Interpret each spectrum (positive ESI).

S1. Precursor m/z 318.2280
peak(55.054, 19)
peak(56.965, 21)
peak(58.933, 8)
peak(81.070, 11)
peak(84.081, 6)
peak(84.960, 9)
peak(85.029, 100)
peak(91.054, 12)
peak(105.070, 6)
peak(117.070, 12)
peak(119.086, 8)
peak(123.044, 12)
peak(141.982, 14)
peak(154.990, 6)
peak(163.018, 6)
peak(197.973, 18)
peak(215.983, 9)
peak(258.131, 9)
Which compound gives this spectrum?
Level 3: CAR 9:0;O | C16H31NO5 | [M+H]+. CE 60.
Assigned peaks: 55.054 = C4H7+; 81.070 = C6H9+; 84.081 = C5H10N+; 85.029 = C4H5O2+; 91.054 = C7H7+; 105.070 = C8H9+; 117.070 = C9H9+; 119.086 = C9H11+; 123.044 = C7H7O2+

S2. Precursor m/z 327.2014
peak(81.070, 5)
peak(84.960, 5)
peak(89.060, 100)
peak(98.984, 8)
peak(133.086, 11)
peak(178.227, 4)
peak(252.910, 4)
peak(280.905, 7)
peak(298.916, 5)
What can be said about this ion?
C14H30O8, seen as [M+H]+; assigned to heptaethylene glycol, OCCOCCOCCOCCOCCOCCOCCO. Likely class: Organooxygen compounds. CE 40.
Assigned peaks: 81.070 = C6H9+; 89.060 = C4H9O2+ (*CCOCCO); 133.086 = C6H13O3+ (*CCOCCOCCO)
Chance of each structure for C14H30O8 [M+H]+: heptaethylene glycol, OCCOCCOCCOCCOCCOCCOCCO: 0.96; something else: 0.04

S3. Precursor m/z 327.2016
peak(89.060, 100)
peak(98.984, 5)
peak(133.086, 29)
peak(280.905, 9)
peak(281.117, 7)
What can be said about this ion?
C14H30O8, seen as [M+H]+; assigned to heptaethylene glycol, OCCOCCOCCOCCOCCOCCOCCO. Likely class: Organooxygen compounds. CE 30.
Assigned peaks: 89.060 = C4H9O2+ (*CCOCCO); 133.086 = C6H13O3+ (*CCOCCOCCO)
Chance of each structure for C14H30O8 [M+H]+: heptaethylene glycol, OCCOCCOCCOCCOCCOCCOCCO: 0.94; something else: 0.06

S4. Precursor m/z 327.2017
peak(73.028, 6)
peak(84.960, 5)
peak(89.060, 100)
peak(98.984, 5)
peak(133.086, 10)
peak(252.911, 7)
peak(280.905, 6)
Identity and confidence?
C14H30O8, seen as [M+H]+; assigned to heptaethylene glycol, OCCOCCOCCOCCOCCOCCOCCO. Likely class: Organooxygen compounds. CE 40.
Assigned peaks: 73.028 = C3H5O2+; 89.060 = C4H9O2+ (*CCOCCO); 133.086 = C6H13O3+ (*CCOCCOCCO)
Chance of each structure for C14H30O8 [M+H]+: heptaethylene glycol, OCCOCCOCCOCCOCCOCCOCCO: 0.96; something else: 0.04

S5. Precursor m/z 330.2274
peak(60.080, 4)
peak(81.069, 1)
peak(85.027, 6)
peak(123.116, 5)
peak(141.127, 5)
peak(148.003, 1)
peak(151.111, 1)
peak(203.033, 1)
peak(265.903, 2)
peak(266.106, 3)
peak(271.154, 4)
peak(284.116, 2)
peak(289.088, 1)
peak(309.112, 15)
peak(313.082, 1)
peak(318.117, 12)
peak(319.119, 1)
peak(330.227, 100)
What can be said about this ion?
Lipid: CAR 10:1;O (C17H31NO5, [M+H]+). Only the carbons, unsaturation and extra oxygens of the chain are known. CE 20.
Assigned peaks: 151.111 = C10H15O+; 271.154 = C14H23O5+; 330.227 = precursor

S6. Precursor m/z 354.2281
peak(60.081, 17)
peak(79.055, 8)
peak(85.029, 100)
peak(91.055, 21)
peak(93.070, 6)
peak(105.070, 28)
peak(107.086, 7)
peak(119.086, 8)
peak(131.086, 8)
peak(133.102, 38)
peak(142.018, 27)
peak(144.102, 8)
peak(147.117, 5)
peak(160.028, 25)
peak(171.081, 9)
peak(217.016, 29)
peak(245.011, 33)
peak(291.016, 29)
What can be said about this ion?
Lipid: CAR 12:3;O (C19H31NO5, [M+H]+). The places of the oxygens and of any double bond are not determined. CE 40.
Assigned peaks: 60.081 = C3H10N+; 79.055 = C6H7+; 85.029 = C4H5O2+; 91.055 = C7H7+; 93.070 = C7H9+; 105.070 = C8H9+; 107.086 = C8H11+; 119.086 = C9H11+; 131.086 = C10H11+; 133.102 = C10H13+; 144.102 = C7H14NO2+; 147.117 = C11H15+; 171.081 = C12H11O+

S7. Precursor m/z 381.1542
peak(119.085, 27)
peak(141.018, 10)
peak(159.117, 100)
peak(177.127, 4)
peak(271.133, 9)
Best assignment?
The ion is C19H25O8+. CE 30.
Assigned peaks: 119.085 = C9H11+; 141.018 = C6H5O4+; 159.117 = C12H15+; 177.127 = C12H17O+; 271.133 = C17H19O3+

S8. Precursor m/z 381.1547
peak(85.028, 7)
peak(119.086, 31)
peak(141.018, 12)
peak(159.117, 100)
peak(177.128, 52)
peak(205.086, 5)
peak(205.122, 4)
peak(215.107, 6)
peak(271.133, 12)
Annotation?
The ion is C19H25O8+. CE 30.
Assigned peaks: 85.028 = C4H5O2+; 119.086 = C9H11+; 141.018 = C6H5O4+; 159.117 = C12H15+; 177.128 = C12H17O+; 205.086 = C12H13O3+; 205.122 = C13H17O2+; 215.107 = C14H15O2+; 271.133 = C17H19O3+

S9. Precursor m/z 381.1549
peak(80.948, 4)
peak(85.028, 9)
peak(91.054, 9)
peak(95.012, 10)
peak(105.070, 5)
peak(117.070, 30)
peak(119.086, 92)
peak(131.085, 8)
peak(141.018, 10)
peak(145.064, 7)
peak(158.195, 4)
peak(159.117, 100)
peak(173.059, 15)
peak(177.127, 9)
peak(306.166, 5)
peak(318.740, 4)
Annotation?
The ion is C19H25O8+. CE 50.
Assigned peaks: 85.028 = C4H5O2+; 91.054 = C7H7+; 95.012 = C5H3O2+; 105.070 = C8H9+; 117.070 = C9H9+; 119.086 = C9H11+; 131.085 = C10H11+; 141.018 = C6H5O4+; 145.064 = C10H9O+; 159.117 = C12H15+; 173.059 = C11H9O2+; 177.127 = C12H17O+

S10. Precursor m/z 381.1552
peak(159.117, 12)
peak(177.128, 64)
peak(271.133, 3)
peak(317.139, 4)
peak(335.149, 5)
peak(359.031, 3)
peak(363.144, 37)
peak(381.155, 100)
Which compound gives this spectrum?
The ion is C19H25O8+. CE 10.
Assigned peaks: 159.117 = C12H15+; 177.128 = C12H17O+; 271.133 = C17H19O3+; 317.139 = C18H21O5+; 335.149 = C18H23O6+; 363.144 = C19H23O7+; 381.155 = precursor

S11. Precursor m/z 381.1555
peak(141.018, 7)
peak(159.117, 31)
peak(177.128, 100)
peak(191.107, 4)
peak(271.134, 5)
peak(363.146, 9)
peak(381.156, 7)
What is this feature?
The ion is C19H25O8+. CE 20.
Assigned peaks: 141.018 = C6H5O4+; 159.117 = C12H15+; 177.128 = C12H17O+; 191.107 = C12H15O2+; 271.134 = C17H19O3+; 381.156 = precursor

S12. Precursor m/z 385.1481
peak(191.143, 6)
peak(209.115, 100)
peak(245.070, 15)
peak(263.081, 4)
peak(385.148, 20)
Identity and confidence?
Ion C16H26NaO9+, likely [M+Na]+ of C16H26O9; structure open. CE 20.
Assigned peaks: 191.143 = C13H19O+; 209.115 = C10H18NaO3+; 385.148 = precursor

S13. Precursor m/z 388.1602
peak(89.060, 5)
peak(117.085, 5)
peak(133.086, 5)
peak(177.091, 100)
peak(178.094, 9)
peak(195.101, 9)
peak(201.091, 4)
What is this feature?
Ion C17H26NO9+, likely [M+NH4]+ of C17H22O9; structure open. CE 20.
Assigned peaks: 89.060 = C4H9O2+; 133.086 = C6H13O3+; 177.091 = C11H13O2+; 195.101 = C11H15O3+; 201.091 = C13H13O2+

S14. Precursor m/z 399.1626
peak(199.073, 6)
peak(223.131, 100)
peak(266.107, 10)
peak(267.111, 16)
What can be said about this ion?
Ion C17H28NaO9+, likely [M+Na]+ of C17H28O9; structure open. CE 20.
Assigned peaks: 223.131 = C11H20NaO3+

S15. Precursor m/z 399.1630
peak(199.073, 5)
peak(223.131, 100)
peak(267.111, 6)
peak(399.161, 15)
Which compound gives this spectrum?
Ion C17H28NaO9+, likely [M+Na]+ of C17H28O9; structure open. CE 20.
Assigned peaks: 223.131 = C11H20NaO3+; 399.161 = precursor

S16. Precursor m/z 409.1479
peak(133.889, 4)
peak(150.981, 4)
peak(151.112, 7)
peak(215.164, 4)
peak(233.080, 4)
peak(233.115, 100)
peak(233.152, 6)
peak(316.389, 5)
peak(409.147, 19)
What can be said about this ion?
Ion C18H26NaO9+, likely [M+Na]+ of C18H26O9; structure open. CE 20.
Assigned peaks: 151.112 = C10H15O+; 215.164 = C12H23O3+; 233.080 = C11H14NaO4+; 233.115 = C12H18NaO3+; 233.152 = C13H22NaO2+; 409.147 = precursor

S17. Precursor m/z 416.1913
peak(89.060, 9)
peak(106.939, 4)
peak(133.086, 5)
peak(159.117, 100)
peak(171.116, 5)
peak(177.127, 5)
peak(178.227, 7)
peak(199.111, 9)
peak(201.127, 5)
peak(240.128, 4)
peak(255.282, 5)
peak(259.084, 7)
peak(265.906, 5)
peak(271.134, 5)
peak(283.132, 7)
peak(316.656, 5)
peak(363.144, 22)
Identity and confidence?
Ion C19H30NO9+, likely [M+NH4]+ of C19H26O9; structure open. CE 30.
Assigned peaks: 89.060 = C4H9O2+; 133.086 = C6H13O3+; 159.117 = C12H15+; 177.127 = C12H17O+; 199.111 = C14H15O+; 201.127 = C14H17O+; 271.134 = C17H19O3+; 363.144 = C19H23O7+

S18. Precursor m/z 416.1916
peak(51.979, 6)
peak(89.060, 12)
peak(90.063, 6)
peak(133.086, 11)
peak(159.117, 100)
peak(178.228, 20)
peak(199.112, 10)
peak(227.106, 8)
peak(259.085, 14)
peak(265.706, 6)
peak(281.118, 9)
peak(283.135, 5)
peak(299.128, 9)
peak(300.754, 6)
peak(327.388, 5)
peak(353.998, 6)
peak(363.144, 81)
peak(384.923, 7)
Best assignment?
Ion C19H30NO9+, likely [M+NH4]+ of C19H26O9; structure open. CE 25.
Assigned peaks: 89.060 = C4H9O2+; 133.086 = C6H13O3+; 159.117 = C12H15+; 199.112 = C14H15O+; 227.106 = C15H15O2+; 281.118 = C18H17O3+; 299.128 = C18H19O4+; 363.144 = C19H23O7+

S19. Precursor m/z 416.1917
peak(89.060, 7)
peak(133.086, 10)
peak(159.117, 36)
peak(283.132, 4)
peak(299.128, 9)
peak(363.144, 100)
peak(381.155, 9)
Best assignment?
Ion C19H30NO9+, likely [M+NH4]+ of C19H26O9; structure open. CE 20.
Assigned peaks: 89.060 = C4H9O2+; 133.086 = C6H13O3+; 159.117 = C12H15+; 299.128 = C18H19O4+; 363.144 = C19H23O7+; 381.155 = C19H25O8+

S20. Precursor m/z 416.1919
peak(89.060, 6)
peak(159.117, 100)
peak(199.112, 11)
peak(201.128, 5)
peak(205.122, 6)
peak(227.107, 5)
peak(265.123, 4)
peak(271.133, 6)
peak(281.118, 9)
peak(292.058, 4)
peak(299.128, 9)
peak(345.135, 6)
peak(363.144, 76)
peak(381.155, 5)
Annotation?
Ion C19H30NO9+, likely [M+NH4]+ of C19H26O9; structure open. CE 25.
Assigned peaks: 89.060 = C4H9O2+; 159.117 = C12H15+; 199.112 = C14H15O+; 201.128 = C14H17O+; 205.122 = C13H17O2+; 227.107 = C15H15O2+; 265.123 = C18H17O2+; 271.133 = C17H19O3+; 281.118 = C18H17O3+; 299.128 = C18H19O4+; 363.144 = C19H23O7+; 381.155 = C19H25O8+

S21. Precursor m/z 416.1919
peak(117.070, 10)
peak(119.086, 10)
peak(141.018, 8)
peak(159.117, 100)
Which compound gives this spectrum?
Ion C19H30NO9+, likely [M+NH4]+ of C19H26O9; structure open. CE 50.
Assigned peaks: 117.070 = C9H9+; 119.086 = C9H11+; 141.018 = C6H5O4+; 159.117 = C12H15+

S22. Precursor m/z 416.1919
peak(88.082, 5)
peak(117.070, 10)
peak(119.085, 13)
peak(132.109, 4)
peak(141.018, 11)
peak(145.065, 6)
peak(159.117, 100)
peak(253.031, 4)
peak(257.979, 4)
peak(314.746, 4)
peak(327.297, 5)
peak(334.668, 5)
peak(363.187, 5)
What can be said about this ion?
Ion C19H30NO9+, likely [M+NH4]+ of C19H26O9; structure open. CE 50.
Assigned peaks: 117.070 = C9H9+; 119.085 = C9H11+; 141.018 = C6H5O4+; 145.065 = C10H9O+; 159.117 = C12H15+

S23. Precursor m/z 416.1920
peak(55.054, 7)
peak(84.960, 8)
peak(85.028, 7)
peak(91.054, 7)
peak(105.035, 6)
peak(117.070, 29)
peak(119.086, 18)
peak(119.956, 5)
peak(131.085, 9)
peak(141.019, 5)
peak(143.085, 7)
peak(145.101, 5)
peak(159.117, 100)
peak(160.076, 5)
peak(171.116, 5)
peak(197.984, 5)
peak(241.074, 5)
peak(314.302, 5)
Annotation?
Ion C19H30NO9+, likely [M+NH4]+ of C19H26O9; structure open. CE 60.
Assigned peaks: 55.054 = C4H7+; 85.028 = C4H5O2+; 91.054 = C7H7+; 117.070 = C9H9+; 119.086 = C9H11+; 131.085 = C10H11+; 141.019 = C6H5O4+; 143.085 = C11H11+; 145.101 = C11H13+; 159.117 = C12H15+; 160.076 = C10H10NO+; 171.116 = C13H15+

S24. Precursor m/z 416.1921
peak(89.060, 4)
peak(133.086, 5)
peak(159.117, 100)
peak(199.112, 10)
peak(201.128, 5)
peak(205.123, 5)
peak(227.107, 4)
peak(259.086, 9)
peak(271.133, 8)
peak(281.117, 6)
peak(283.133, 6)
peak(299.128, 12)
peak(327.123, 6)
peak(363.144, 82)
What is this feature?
Ion C19H30NO9+, likely [M+NH4]+ of C19H26O9; structure open. CE 25.
Assigned peaks: 89.060 = C4H9O2+; 133.086 = C6H13O3+; 159.117 = C12H15+; 199.112 = C14H15O+; 201.128 = C14H17O+; 205.123 = C13H17O2+; 227.107 = C15H15O2+; 271.133 = C17H19O3+; 281.117 = C18H17O3+; 283.133 = C18H19O3+; 299.128 = C18H19O4+; 327.123 = C19H19O5+; 363.144 = C19H23O7+

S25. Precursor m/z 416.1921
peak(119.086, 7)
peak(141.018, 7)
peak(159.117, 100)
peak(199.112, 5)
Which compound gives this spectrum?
Ion C19H30NO9+, likely [M+NH4]+ of C19H26O9; structure open. CE 40.
Assigned peaks: 119.086 = C9H11+; 141.018 = C6H5O4+; 159.117 = C12H15+; 199.112 = C14H15O+

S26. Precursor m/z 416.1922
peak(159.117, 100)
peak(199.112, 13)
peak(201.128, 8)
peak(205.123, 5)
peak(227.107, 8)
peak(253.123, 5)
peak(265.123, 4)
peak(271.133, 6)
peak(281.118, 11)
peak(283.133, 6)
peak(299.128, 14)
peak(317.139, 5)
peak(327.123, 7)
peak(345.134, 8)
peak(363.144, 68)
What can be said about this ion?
Ion C19H30NO9+, likely [M+NH4]+ of C19H26O9; structure open. CE 25.
Assigned peaks: 159.117 = C12H15+; 199.112 = C14H15O+; 201.128 = C14H17O+; 205.123 = C13H17O2+; 227.107 = C15H15O2+; 253.123 = C17H17O2+; 265.123 = C18H17O2+; 271.133 = C17H19O3+; 281.118 = C18H17O3+; 283.133 = C18H19O3+; 299.128 = C18H19O4+; 317.139 = C18H21O5+; 327.123 = C19H19O5+; 345.134 = C19H21O6+; 363.144 = C19H23O7+

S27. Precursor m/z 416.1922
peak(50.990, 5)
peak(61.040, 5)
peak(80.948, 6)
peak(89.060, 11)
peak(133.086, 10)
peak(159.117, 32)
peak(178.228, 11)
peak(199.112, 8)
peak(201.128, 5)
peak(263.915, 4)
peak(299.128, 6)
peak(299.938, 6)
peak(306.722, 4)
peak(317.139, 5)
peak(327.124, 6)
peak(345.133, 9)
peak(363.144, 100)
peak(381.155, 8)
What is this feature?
Ion C19H30NO9+, likely [M+NH4]+ of C19H26O9; structure open. CE 20.
Assigned peaks: 89.060 = C4H9O2+; 133.086 = C6H13O3+; 159.117 = C12H15+; 199.112 = C14H15O+; 201.128 = C14H17O+; 299.128 = C18H19O4+; 317.139 = C18H21O5+; 327.124 = C19H19O5+; 345.133 = C19H21O6+; 363.144 = C19H23O7+; 381.155 = C19H25O8+

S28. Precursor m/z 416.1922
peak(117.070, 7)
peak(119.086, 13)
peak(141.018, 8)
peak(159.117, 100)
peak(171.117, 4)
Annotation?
Ion C19H30NO9+, likely [M+NH4]+ of C19H26O9; structure open. CE 50.
Assigned peaks: 117.070 = C9H9+; 119.086 = C9H11+; 141.018 = C6H5O4+; 159.117 = C12H15+; 171.117 = C13H15+

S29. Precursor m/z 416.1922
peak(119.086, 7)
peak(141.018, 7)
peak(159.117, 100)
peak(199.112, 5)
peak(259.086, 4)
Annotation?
Ion C19H30NO9+, likely [M+NH4]+ of C19H26O9; structure open. CE 40.
Assigned peaks: 119.086 = C9H11+; 141.018 = C6H5O4+; 159.117 = C12H15+; 199.112 = C14H15O+

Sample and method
Organism listed for the study: Homo sapiens
Study: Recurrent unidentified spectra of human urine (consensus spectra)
